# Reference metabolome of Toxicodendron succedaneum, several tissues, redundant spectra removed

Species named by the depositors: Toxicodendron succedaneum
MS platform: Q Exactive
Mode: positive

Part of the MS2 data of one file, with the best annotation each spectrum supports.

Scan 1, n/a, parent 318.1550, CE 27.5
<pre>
[61.029, 0.04] "C2H5O2+";
[69.034, 0.08] "C4H5O+";
[70.066, 1.00];
[84.081, 0.04];
[85.029, 0.42] "C4H5O2+";
[97.029, 0.09] "C5H5O2+";
[110.061, 0.04];
[115.087, 0.05];
[120.081, 0.08];
[121.065, 0.31] "C8H9O+";
[127.039, 0.08] "C6H7O3+";
[130.066, 0.06];
[138.055, 0.45];
[145.050, 0.13] "C6H9O4+";
[156.066, 0.20] "C7H10NO3+";
[156.102, 0.05] "C8H14NO2+";
[158.060, 0.06] "C10H8NO+";
[175.087, 0.12];
[187.075, 0.06] "C12H11O2+";
[203.082, 0.05];
[205.087, 0.04] "C12H13O3+";
[221.092, 0.19]
</pre>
Ion formula C14H24NO7+; adduct and structure open.

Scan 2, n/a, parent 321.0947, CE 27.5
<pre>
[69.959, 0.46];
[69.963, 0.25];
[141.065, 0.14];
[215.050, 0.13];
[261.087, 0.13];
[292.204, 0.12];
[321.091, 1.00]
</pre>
No confident match or formula.

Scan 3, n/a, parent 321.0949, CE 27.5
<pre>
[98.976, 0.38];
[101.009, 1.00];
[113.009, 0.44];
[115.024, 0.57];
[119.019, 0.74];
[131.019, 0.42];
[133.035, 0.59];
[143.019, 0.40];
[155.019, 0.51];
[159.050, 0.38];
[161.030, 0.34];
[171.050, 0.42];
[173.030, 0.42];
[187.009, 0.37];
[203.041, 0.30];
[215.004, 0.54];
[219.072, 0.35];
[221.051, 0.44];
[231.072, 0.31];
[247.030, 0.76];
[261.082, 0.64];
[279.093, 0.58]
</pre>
Not annotated.

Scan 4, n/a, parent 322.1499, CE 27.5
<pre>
[55.055, 0.13] "C4H7+";
[67.055, 0.20] "C5H7+";
[69.034, 0.14] "C4H5O+";
[69.071, 0.21] "C5H9+";
[79.055, 0.38] "C6H7+";
[81.071, 0.70] "C6H9+";
[82.074, 0.13];
[91.055, 0.22] "C7H7+";
[93.070, 0.22] "C7H9+";
[95.013, 0.16] "C5H3O2+";
[95.049, 0.12] "C6H7O+";
[95.086, 0.17] "C7H11+";
[97.065, 0.27] "C6H9O+";
[107.086, 0.16] "C8H11+";
[109.065, 0.28] "C7H9O+";
[109.102, 0.14] "C8H13+";
[119.086, 0.15] "C9H11+";
[163.076, 0.14] "C10H11O2+";
[165.091, 0.28] "C10H13O2+";
[193.086, 0.25] "C11H13O3+";
[209.082, 0.11] "C11H13O4+";
[255.087, 1.00] "C12H15O6+ (loss of CH9NO2)"
</pre>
Likely formula C13H20O8 ([M+NH4]+, ion C13H24NO8+).

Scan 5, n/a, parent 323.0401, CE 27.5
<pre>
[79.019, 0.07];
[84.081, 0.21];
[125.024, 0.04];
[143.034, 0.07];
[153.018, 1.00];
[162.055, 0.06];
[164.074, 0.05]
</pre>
No annotation.

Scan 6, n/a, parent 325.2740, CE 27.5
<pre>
[55.055, 0.23] "C4H7+";
[67.055, 0.25] "C5H7+";
[69.071, 1.00] "C5H9+";
[79.055, 0.16] "C6H7+";
[81.071, 0.97] "C6H9+";
[83.086, 0.18] "C6H11+";
[85.065, 0.16] "C5H9O+";
[93.070, 0.40] "C7H9+";
[95.086, 0.71] "C7H11+";
[97.065, 0.13] "C6H9O+";
[105.070, 0.20] "C8H9+";
[107.086, 0.45] "C8H11+";
[109.102, 0.29] "C8H13+";
[111.081, 0.36] "C7H11O+";
[111.117, 0.23] "C8H15+";
[119.086, 0.15] "C9H11+";
[121.102, 0.21] "C9H13+";
[123.117, 0.38] "C9H15+";
[135.117, 0.19] "C10H15+";
[139.112, 0.30] "C9H15O+";
[151.112, 0.19] "C10H15O+";
[307.263, 0.19] "C20H35O2+ (loss of H2O)"
</pre>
Ion formula C20H37O3+; adduct and structure open.

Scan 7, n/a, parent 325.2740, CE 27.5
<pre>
[55.055, 0.15] "C4H7+";
[67.055, 0.13] "C5H7+";
[69.071, 1.00] "C5H9+";
[79.055, 0.08] "C6H7+";
[81.071, 0.44] "C6H9+";
[83.086, 0.09] "C6H11+";
[85.065, 0.07] "C5H9O+";
[93.071, 0.15] "C7H9+";
[95.086, 0.36] "C7H11+";
[97.065, 0.07] "C6H9O+";
[107.086, 0.14] "C8H11+";
[109.102, 0.14] "C8H13+";
[111.081, 0.09] "C7H11O+";
[111.117, 0.25] "C8H15+";
[121.101, 0.10] "C9H13+";
[123.117, 0.08] "C9H15+";
[135.117, 0.08] "C10H15+";
[137.132, 0.06] "C10H17+";
[139.112, 0.16] "C9H15O+";
[153.127, 0.09] "C10H17O+";
[307.263, 0.14] "C20H35O2+ (loss of H2O)";
[325.274, 0.07] "precursor"
</pre>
Ion formula C20H37O3+; adduct and structure open.

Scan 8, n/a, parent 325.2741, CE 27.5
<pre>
[55.055, 0.25] "C4H7+";
[57.071, 0.16] "C4H9+";
[67.055, 0.27] "C5H7+";
[69.071, 0.61] "C5H9+";
[79.055, 0.21] "C6H7+";
[81.071, 1.00] "C6H9+";
[83.086, 0.21] "C6H11+";
[91.055, 0.15] "C7H7+";
[93.071, 0.63] "C7H9+";
[95.086, 0.71] "C7H11+";
[105.071, 0.16] "C8H9+";
[107.086, 0.32] "C8H11+";
[109.102, 0.41] "C8H13+";
[111.081, 0.45] "C7H11O+";
[121.102, 0.31] "C9H13+";
[123.117, 0.37] "C9H15+";
[133.102, 0.15] "C10H13+";
[135.117, 0.16] "C10H15+";
[139.112, 0.16] "C9H15O+";
[151.112, 0.21] "C10H15O+";
[307.263, 0.21] "C20H35O2+ (loss of H2O)";
[325.274, 0.30] "precursor"
</pre>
Ion formula C20H37O3+; adduct and structure open.

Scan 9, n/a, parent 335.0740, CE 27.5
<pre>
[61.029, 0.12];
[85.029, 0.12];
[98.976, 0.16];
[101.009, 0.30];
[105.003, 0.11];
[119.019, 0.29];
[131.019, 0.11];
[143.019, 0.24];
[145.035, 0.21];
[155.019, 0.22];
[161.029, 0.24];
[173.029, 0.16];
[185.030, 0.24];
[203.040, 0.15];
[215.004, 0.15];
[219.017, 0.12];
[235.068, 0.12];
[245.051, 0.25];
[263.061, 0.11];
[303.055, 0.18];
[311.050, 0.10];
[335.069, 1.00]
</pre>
Unassigned.

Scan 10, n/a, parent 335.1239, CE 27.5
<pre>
[67.055, 0.08] "C5H7+";
[69.071, 1.00] "C5H9+";
[81.071, 0.08] "C6H9+";
[97.065, 0.17] "C6H9O+";
[122.061, 0.08] "C7H8NO+";
[138.055, 0.07] "C7H8NO2+";
[140.071, 0.08] "C7H10NO2+";
[150.055, 0.78] "C8H8NO2+";
[166.050, 0.29] "C8H8NO3+";
[174.128, 0.06] "C12H16N+";
[176.034, 0.07] "C9H6NO3+";
[200.108, 0.08] "C13H14NO+";
[202.123, 0.07] "C13H16NO+";
[218.118, 0.27] "C13H16NO2+";
[228.102, 0.18] "C14H14NO2+";
[246.113, 0.25] "C14H16NO3+ (loss of C2H3NO3)";
[271.108, 0.05] "C15H15N2O3+ (loss of CH2O2 + H2O)";
[287.103, 0.08] "C15H15N2O4+ (loss of CH4O2)";
[289.118, 0.11] "C15H17N2O4+ (loss of CH2O2)";
[299.103, 0.05] "C16H15N2O4+ (loss of 2 H2O)";
[317.113, 0.28] "C16H17N2O5+ (loss of H2O)";
[335.123, 0.16] "precursor"
</pre>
Ion formula C16H19N2O6+; adduct and structure open.

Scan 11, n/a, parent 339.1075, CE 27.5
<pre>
[55.055, 0.06] "C4H7+";
[67.055, 0.05] "C5H7+";
[69.034, 0.05] "C4H5O+";
[69.071, 0.10] "C5H9+";
[79.055, 0.04];
[81.034, 0.09] "C5H5O+";
[81.071, 0.12] "C6H9+";
[89.039, 0.09] "C7H5+";
[93.070, 0.06] "C7H9+";
[95.086, 0.09] "C7H11+";
[97.102, 0.09] "C7H13+";
[105.070, 0.04];
[109.029, 0.04];
[117.034, 0.25] "C8H5O+";
[121.102, 0.05] "C9H13+";
[139.112, 0.07] "C9H15O+";
[145.029, 0.62] "C9H5O2+";
[149.060, 0.08] "C9H9O2+";
[157.122, 0.05];
[177.055, 1.00] "C10H9O3+";
[321.097, 0.08] "C16H17O7+ (loss of H2O)";
[321.243, 0.04]
</pre>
Ion formula C16H19O8+; adduct and structure open. Class: Cinnamic acids and derivatives.

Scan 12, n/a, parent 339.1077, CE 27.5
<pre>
[69.034, 0.07] "C4H5O+";
[79.055, 0.04];
[81.034, 0.08] "C5H5O+";
[81.071, 0.08] "C6H9+";
[85.029, 0.04] "C4H5O2+";
[89.039, 0.04] "C7H5+";
[91.055, 0.34] "C7H7+";
[93.905, 0.04];
[95.086, 0.04] "C7H11+";
[105.071, 0.05] "C8H9+";
[117.034, 0.11] "C8H5O+";
[119.049, 0.28] "C8H7O+";
[119.086, 0.05] "C9H11+";
[136.134, 0.04];
[145.029, 0.25] "C9H5O2+";
[147.044, 1.00] "C9H7O2+";
[149.060, 0.05] "C9H9O2+";
[151.088, 0.03];
[177.055, 0.43] "C10H9O3+";
[188.082, 0.05];
[321.098, 0.06] "C16H17O7+ (loss of H2O)";
[322.140, 0.04]
</pre>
Ion formula C16H19O8+; adduct and structure open.

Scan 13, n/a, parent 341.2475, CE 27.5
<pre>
[55.055, 0.08] "C4H7+";
[57.034, 0.06] "C3H5O+";
[57.071, 0.17] "C4H9+";
[67.055, 0.21] "C5H7+";
[69.071, 0.09] "C5H9+";
[71.086, 0.12] "C5H11+";
[79.055, 0.77] "C6H7+";
[81.071, 0.33] "C6H9+";
[91.055, 0.27] "C7H7+";
[93.071, 0.80] "C7H9+";
[95.050, 0.11] "C6H7O+";
[95.086, 0.21] "C7H11+";
[105.070, 0.19] "C8H9+";
[107.086, 0.74] "C8H11+";
[109.102, 0.12] "C8H13+";
[121.102, 0.36] "C9H13+";
[123.044, 1.00] "C7H7O2+";
[135.117, 0.18] "C10H15+";
[149.059, 0.07] "C9H9O2+";
[149.132, 0.07] "C11H17+";
[163.075, 0.15] "C10H11O2+";
[341.247, 0.29] "precursor"
</pre>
Ion formula C23H33O2+; adduct and structure open.
Ranked candidates for C23H32O2 [M+H]+: CCC=CCC=CCC=CCC=CCCCCc1cc(O)cc(O)c1: 8%; CCC=CCC=CCC=CCC=CCCCCc1cccc(O)c1O (in silico): 8%; not listed: 84%

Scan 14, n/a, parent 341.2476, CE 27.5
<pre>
[55.055, 0.08] "C4H7+";
[67.055, 0.23] "C5H7+";
[79.055, 0.65] "C6H7+";
[81.071, 0.29] "C6H9+";
[91.055, 0.25] "C7H7+";
[93.070, 0.62] "C7H9+";
[95.050, 0.12] "C6H7O+";
[95.086, 0.17] "C7H11+";
[105.070, 0.21] "C8H9+";
[107.086, 0.62] "C8H11+";
[109.102, 0.09] "C8H13+";
[119.086, 0.06] "C9H11+";
[121.102, 0.32] "C9H13+";
[123.044, 1.00] "C7H7O2+";
[135.117, 0.17] "C10H15+";
[137.060, 0.06] "C8H9O2+";
[145.065, 0.06] "C10H9O+";
[149.060, 0.08] "C9H9O2+";
[149.133, 0.07] "C11H17+";
[163.076, 0.14] "C10H11O2+";
[175.075, 0.07] "C11H11O2+";
[341.248, 0.53] "precursor"
</pre>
Ion formula C23H33O2+; adduct and structure open.
Ranked candidates for C23H32O2 [M+H]+: CCC=CCC=CCC=CCC=CCCCCc1cc(O)cc(O)c1: 8%; CCC=CCC=CCC=CCC=CCCCCc1cccc(O)c1O (in silico): 8%; not listed: 84%

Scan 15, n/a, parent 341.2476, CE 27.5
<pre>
[53.039, 0.05] "C4H5+";
[55.055, 0.05] "C4H7+";
[67.055, 0.25] "C5H7+";
[69.071, 0.05] "C5H9+";
[79.055, 0.60] "C6H7+";
[81.071, 0.22] "C6H9+";
[91.055, 0.24] "C7H7+";
[93.071, 0.68] "C7H9+";
[95.050, 0.12] "C6H7O+";
[95.086, 0.14] "C7H11+";
[105.070, 0.13] "C8H9+";
[107.086, 0.47] "C8H11+";
[109.102, 0.09] "C8H13+";
[119.086, 0.04] "C9H11+";
[121.102, 0.25] "C9H13+";
[123.044, 1.00] "C7H7O2+";
[135.117, 0.29] "C10H15+";
[137.060, 0.04] "C8H9O2+";
[149.060, 0.07] "C9H9O2+";
[149.133, 0.12] "C11H17+";
[163.076, 0.15] "C10H11O2+";
[341.248, 0.29] "precursor"
</pre>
Ion formula C23H33O2+; adduct and structure open.
Ranked candidates for C23H32O2 [M+H]+: CCC=CCC=CCC=CCC=CCCCCc1cc(O)cc(O)c1: 8%; CCC=CCC=CCC=CCC=CCCCCc1cccc(O)c1O (in silico): 8%; not listed: 84%

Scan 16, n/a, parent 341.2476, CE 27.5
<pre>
[53.040, 0.07] "C4H5+";
[55.055, 0.05] "C4H7+";
[67.055, 0.18] "C5H7+";
[79.055, 0.69] "C6H7+";
[81.071, 0.23] "C6H9+";
[91.055, 0.25] "C7H7+";
[93.071, 0.71] "C7H9+";
[95.050, 0.13] "C6H7O+";
[95.086, 0.10] "C7H11+";
[105.070, 0.15] "C8H9+";
[107.086, 0.66] "C8H11+";
[109.102, 0.08] "C8H13+";
[119.086, 0.05] "C9H11+";
[121.102, 0.28] "C9H13+";
[123.044, 1.00] "C7H7O2+";
[135.117, 0.15] "C10H15+";
[137.060, 0.04] "C8H9O2+";
[145.065, 0.04];
[149.060, 0.09] "C9H9O2+";
[149.133, 0.09] "C11H17+";
[163.076, 0.16] "C10H11O2+";
[341.247, 0.24] "precursor"
</pre>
Ion formula C23H33O2+; adduct and structure open.
Ranked candidates for C23H32O2 [M+H]+: CCC=CCC=CCC=CCC=CCCCCc1cc(O)cc(O)c1: 8%; CCC=CCC=CCC=CCC=CCCCCc1cccc(O)c1O (in silico): 8%; not listed: 84%

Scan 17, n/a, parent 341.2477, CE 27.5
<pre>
[55.055, 0.17] "C4H7+";
[67.055, 0.23] "C5H7+";
[79.055, 0.37] "C6H7+";
[81.071, 0.31] "C6H9+";
[91.055, 0.25] "C7H7+";
[93.071, 0.45] "C7H9+";
[95.086, 0.26] "C7H11+";
[105.070, 0.39] "C8H9+";
[107.086, 0.34] "C8H11+";
[121.102, 0.16] "C9H13+";
[123.044, 0.46] "C7H7O2+";
[135.117, 0.14] "C10H15+";
[137.060, 0.44] "C8H9O2+";
[159.081, 0.21] "C11H11O+";
[163.075, 0.20] "C10H11O2+";
[171.081, 0.43] "C12H11O+";
[175.076, 0.17] "C11H11O2+";
[187.076, 0.83] "C12H11O2+";
[197.096, 0.16] "C14H13O+";
[211.112, 0.27] "C15H15O+";
[323.236, 0.19];
[341.248, 1.00] "precursor"
</pre>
Ion formula C23H33O2+; adduct and structure open.

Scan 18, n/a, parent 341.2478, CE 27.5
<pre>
[55.055, 0.14] "C4H7+";
[67.055, 0.16] "C5H7+";
[79.055, 0.24] "C6H7+";
[81.071, 0.31] "C6H9+";
[91.055, 0.20] "C7H7+";
[93.071, 0.31] "C7H9+";
[95.086, 0.22] "C7H11+";
[105.070, 0.34] "C8H9+";
[107.086, 0.28] "C8H11+";
[121.102, 0.14] "C9H13+";
[123.044, 0.38] "C7H7O2+";
[137.060, 0.39] "C8H9O2+";
[143.086, 0.14] "C11H11+";
[159.081, 0.19] "C11H11O+";
[163.076, 0.17] "C10H11O2+";
[171.081, 0.46] "C12H11O+";
[175.076, 0.15] "C11H11O2+";
[187.076, 0.87] "C12H11O2+";
[197.096, 0.12] "C14H13O+";
[211.112, 0.24] "C15H15O+";
[323.237, 0.16] "C23H31O+ (loss of H2O)";
[341.248, 1.00] "precursor"
</pre>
Ion formula C23H33O2+; adduct and structure open.

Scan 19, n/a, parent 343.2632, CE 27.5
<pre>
[55.055, 0.06] "C4H7+";
[67.055, 0.71] "C5H7+";
[69.071, 0.06] "C5H9+";
[79.055, 0.08] "C6H7+";
[81.071, 0.56] "C6H9+";
[83.086, 0.04] "C6H11+";
[93.071, 0.04];
[95.050, 0.06] "C6H7O+";
[95.086, 0.62] "C7H11+";
[109.102, 0.27] "C8H13+";
[117.070, 0.03];
[123.044, 1.00] "C7H7O2+";
[123.117, 0.12] "C9H15+";
[131.049, 0.04];
[137.060, 0.08] "C8H9O2+";
[137.133, 0.06] "C10H17+";
[145.065, 0.06] "C10H9O+";
[149.060, 0.10] "C9H9O2+";
[163.076, 0.30] "C10H11O2+";
[177.091, 0.04] "C11H13O2+";
[189.092, 0.04] "C12H13O2+";
[343.263, 0.16] "precursor"
</pre>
Ion formula C23H35O2+; adduct and structure open.
Ranked candidates for C23H34O2 [M+H]+: 3-heptadeca-8,11,14-trienylbenzene-1,2-diol, CCC=CCC=CCC=CCCCCCCCc1cccc(O)c1O: 40%; C=CCCCC=CC=CCCCCCCCCc1cc(O)cc(O)c1: 4%; CCC=CCC=CCC=CCCCCCCCc1ccc(O)c(O)c1 (in silico): 4%; not listed: 52%

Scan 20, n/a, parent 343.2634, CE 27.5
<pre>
[55.055, 0.10] "C4H7+";
[67.055, 0.76] "C5H7+";
[69.071, 0.07] "C5H9+";
[79.055, 0.07] "C6H7+";
[81.071, 0.58] "C6H9+";
[83.086, 0.05] "C6H11+";
[93.071, 0.05] "C7H9+";
[95.050, 0.05] "C6H7O+";
[95.086, 0.72] "C7H11+";
[109.102, 0.54] "C8H13+";
[117.070, 0.05] "C9H9+";
[123.044, 1.00] "C7H7O2+";
[123.117, 0.14] "C9H15+";
[131.049, 0.06] "C9H7O+";
[137.060, 0.12] "C8H9O2+";
[145.065, 0.09] "C10H9O+";
[149.060, 0.11] "C9H9O2+";
[163.076, 0.31] "C10H11O2+";
[173.097, 0.08] "C12H13O+";
[177.091, 0.07] "C11H13O2+";
[189.091, 0.14] "C12H13O2+";
[343.264, 0.23] "precursor"
</pre>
Ion formula C23H35O2+; adduct and structure open.
Ranked candidates for C23H34O2 [M+H]+: 3-heptadeca-8,11,14-trienylbenzene-1,2-diol, CCC=CCC=CCC=CCCCCCCCc1cccc(O)c1O: 40%; C=CCCCC=CC=CCCCCCCCCc1cc(O)cc(O)c1: 4%; CCC=CCC=CCC=CCCCCCCCc1ccc(O)c(O)c1 (in silico): 4%; not listed: 52%

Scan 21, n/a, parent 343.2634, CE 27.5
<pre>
[55.055, 0.08] "C4H7+";
[67.055, 0.58] "C5H7+";
[69.071, 0.08] "C5H9+";
[79.055, 0.06] "C6H7+";
[81.071, 0.51] "C6H9+";
[91.055, 0.05] "C7H7+";
[93.070, 0.05] "C7H9+";
[95.050, 0.05] "C6H7O+";
[95.086, 0.63] "C7H11+";
[109.102, 0.36] "C8H13+";
[123.044, 1.00] "C7H7O2+";
[123.117, 0.12] "C9H15+";
[137.060, 0.16] "C8H9O2+";
[145.065, 0.10] "C10H9O+";
[149.060, 0.15] "C9H9O2+";
[151.076, 0.07] "C9H11O2+";
[163.076, 0.33] "C10H11O2+";
[173.096, 0.06] "C12H13O+";
[175.076, 0.06] "C11H11O2+";
[177.091, 0.09] "C11H13O2+";
[189.091, 0.10] "C12H13O2+";
[343.263, 0.29] "precursor"
</pre>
Ion formula C23H35O2+; adduct and structure open.
Ranked candidates for C23H34O2 [M+H]+: 3-heptadeca-8,11,14-trienylbenzene-1,2-diol, CCC=CCC=CCC=CCCCCCCCc1cccc(O)c1O: 40%; C=CCCCC=CC=CCCCCCCCCc1cc(O)cc(O)c1: 4%; CCC=CCC=CCC=CCCCCCCCc1ccc(O)c(O)c1 (in silico): 4%; not listed: 52%

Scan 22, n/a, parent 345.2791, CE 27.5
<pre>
[55.055, 0.14] "C4H7+";
[67.055, 1.00] "C5H7+";
[69.071, 0.13] "C5H9+";
[79.055, 0.28] "C6H7+";
[81.071, 0.98] "C6H9+";
[91.055, 0.21] "C7H7+";
[93.070, 0.40] "C7H9+";
[95.086, 0.99] "C7H11+";
[105.070, 0.15] "C8H9+";
[107.050, 0.23] "C7H7O+";
[107.086, 0.23] "C8H11+";
[109.102, 0.58] "C8H13+";
[119.086, 0.14] "C9H11+";
[121.102, 0.20] "C9H13+";
[123.117, 0.17] "C9H15+";
[131.085, 0.15] "C10H11+";
[133.101, 0.12] "C10H13+";
[135.117, 0.13] "C10H15+";
[145.102, 0.13] "C11H13+";
[147.080, 0.14] "C10H11O+";
[327.268, 0.31] "C23H35O+ (loss of H2O)";
[345.279, 0.28] "precursor"
</pre>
Ion formula C23H37O2+; adduct and structure open.

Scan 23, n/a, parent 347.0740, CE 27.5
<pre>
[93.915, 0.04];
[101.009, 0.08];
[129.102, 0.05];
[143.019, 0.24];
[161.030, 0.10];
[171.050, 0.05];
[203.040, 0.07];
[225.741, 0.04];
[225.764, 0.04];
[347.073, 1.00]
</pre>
Unknown.

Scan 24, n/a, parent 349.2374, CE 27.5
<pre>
[55.055, 0.27] "C4H7+";
[67.055, 0.87] "C5H7+";
[69.071, 0.71] "C5H9+";
[79.055, 0.69] "C6H7+";
[81.034, 0.30] "C5H5O+";
[81.071, 0.99] "C6H9+";
[91.055, 0.75] "C7H7+";
[93.070, 0.69] "C7H9+";
[95.086, 0.60] "C7H11+";
[97.065, 0.30] "C6H9O+";
[105.070, 1.00] "C8H9+";
[107.050, 0.39] "C7H7O+";
[107.086, 0.41] "C8H11+";
[117.070, 0.26] "C9H9+";
[119.086, 0.57] "C9H11+";
[131.086, 0.41] "C10H11+";
[133.101, 0.57] "C10H13+";
[145.101, 0.27] "C11H13+";
[159.117, 0.30] "C12H15+";
[179.143, 0.29] "C12H19O+";
[275.201, 0.72] "C18H27O2+ (loss of C3H6O2)";
[349.238, 0.54] "precursor"
</pre>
Ion formula C21H33O4+; adduct and structure open.
Ranked candidates for C21H34O5 [M+H-H2O]+: CCC=CCC1C(=O)C=CC1CCCCCCCC(=O)OCC(O)CO: 38%; not listed: 62%

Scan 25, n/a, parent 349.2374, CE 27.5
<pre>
[55.055, 0.42] "C4H7+";
[67.055, 0.66] "C5H7+";
[69.071, 0.43] "C5H9+";
[79.055, 1.00] "C6H7+";
[81.071, 0.63] "C6H9+";
[91.055, 0.63] "C7H7+";
[93.070, 0.56] "C7H9+";
[95.086, 0.33] "C7H11+";
[105.070, 0.75] "C8H9+";
[107.050, 0.24] "C7H7O+";
[107.086, 0.93] "C8H11+";
[117.070, 0.26] "C9H9+";
[119.086, 0.38] "C9H11+";
[131.086, 0.31] "C10H11+";
[133.101, 0.35] "C10H13+";
[145.101, 0.69] "C11H13+";
[147.117, 0.30] "C11H15+";
[149.096, 0.30] "C10H13O+";
[195.117, 0.28];
[257.190, 0.48] "C18H25O+ (loss of C3H8O3)";
[275.201, 0.72] "C18H27O2+ (loss of C3H6O2)";
[349.238, 0.39] "precursor"
</pre>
Ion formula C21H33O4+; adduct and structure open.
Ranked candidates for C21H34O5 [M+H-H2O]+: CCC=CCC1C(=O)C=CC1CCCCCCCC(=O)OCC(O)CO: 38%; not listed: 62%
